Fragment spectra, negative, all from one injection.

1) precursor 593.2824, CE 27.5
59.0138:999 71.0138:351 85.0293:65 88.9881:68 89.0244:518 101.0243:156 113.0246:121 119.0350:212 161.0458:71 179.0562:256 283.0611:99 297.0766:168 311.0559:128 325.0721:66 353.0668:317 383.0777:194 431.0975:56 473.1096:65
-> Ion formula C27H45O14-; adduct and structure open. Confidence 0.95.
Peak formulas, by exact mass: 59.0138 C2H3O2- | 71.0138 C3H3O2- | 85.0293 C4H5O2- | 88.9881 C2HO4- | 89.0244 C3H5O3- | 101.0243 C4H5O3- | 113.0246 C5H5O3- | 119.0350 C4H7O4- | 161.0458 C6H9O5- | 179.0562 C6H11O6- | 283.0611 C16H11O5- | 297.0766 C17H13O5- | 311.0559 C17H11O6- | 325.0721 C18H13O6-

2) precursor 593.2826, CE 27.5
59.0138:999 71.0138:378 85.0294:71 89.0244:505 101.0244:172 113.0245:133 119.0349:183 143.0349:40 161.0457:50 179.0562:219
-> Ion formula C27H45O14-; adduct and structure open. Confidence 0.95.
Peak formulas, by exact mass: 59.0138 C2H3O2- | 71.0138 C3H3O2- | 85.0294 C4H5O2- | 89.0244 C3H5O3- | 101.0244 C4H5O3- | 113.0245 C5H5O3- | 119.0349 C4H7O4- | 143.0349 C6H7O4- | 161.0457 C6H9O5- | 179.0562 C6H11O6-

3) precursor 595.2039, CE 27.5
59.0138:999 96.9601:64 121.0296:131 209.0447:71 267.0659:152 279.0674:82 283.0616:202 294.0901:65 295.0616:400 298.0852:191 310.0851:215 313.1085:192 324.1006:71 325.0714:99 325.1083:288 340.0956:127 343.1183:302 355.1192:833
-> C28H35O14-; most likely C26H32O12 as [M+CH3COO]-. No structure assigned. Confidence 0.92.
Peak formulas, by exact mass: 59.0138 C2H3O2- | 121.0296 C7H5O2- | 267.0659 C16H11O4- | 279.0674 C17H11O4- | 283.0616 C16H11O5- | 295.0616 C17H11O5- | 298.0852 C17H14O5-• | 310.0851 C18H14O5-• | 313.1085 C18H17O5- | 325.0714 C18H13O6- | 325.1083 C19H17O5- | 340.0956 C19H16O6-• | 343.1183 C19H19O6- | 355.1192 C20H19O6-

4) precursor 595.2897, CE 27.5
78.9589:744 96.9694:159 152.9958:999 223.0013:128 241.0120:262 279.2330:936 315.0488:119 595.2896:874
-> [M-H]- of LPI 18:2, C27H49O12P (rule-based lipid annotation).
Peak formulas, by exact mass: 78.9589 O3P- | 96.9694 H2O4P- | 152.9958 C3H6O5P- | 223.0013 C6H8O7P- | 241.0120 C6H10O8P- | 279.2330 C18H31O2- | 315.0488 C9H16O10P- | 595.2896 precursor

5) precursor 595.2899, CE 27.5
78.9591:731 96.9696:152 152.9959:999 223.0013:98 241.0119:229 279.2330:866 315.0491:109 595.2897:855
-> [M-H]- of LPI 18:2, C27H49O12P (rule-based lipid annotation). The chain is known only by its carbons and double bonds.
Peak formulas, by exact mass: 78.9591 O3P- | 96.9696 H2O4P- | 152.9959 C3H6O5P- | 223.0013 C6H8O7P- | 241.0119 C6H10O8P- | 279.2330 C18H31O2- | 315.0491 C9H16O10P- | 595.2897 precursor

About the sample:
Study organism: Cycas revoluta
Mass spectrometer: Q Exactive
Title: Reference metabolome of Cycas revoluta, several tissues, redundant spectra removed
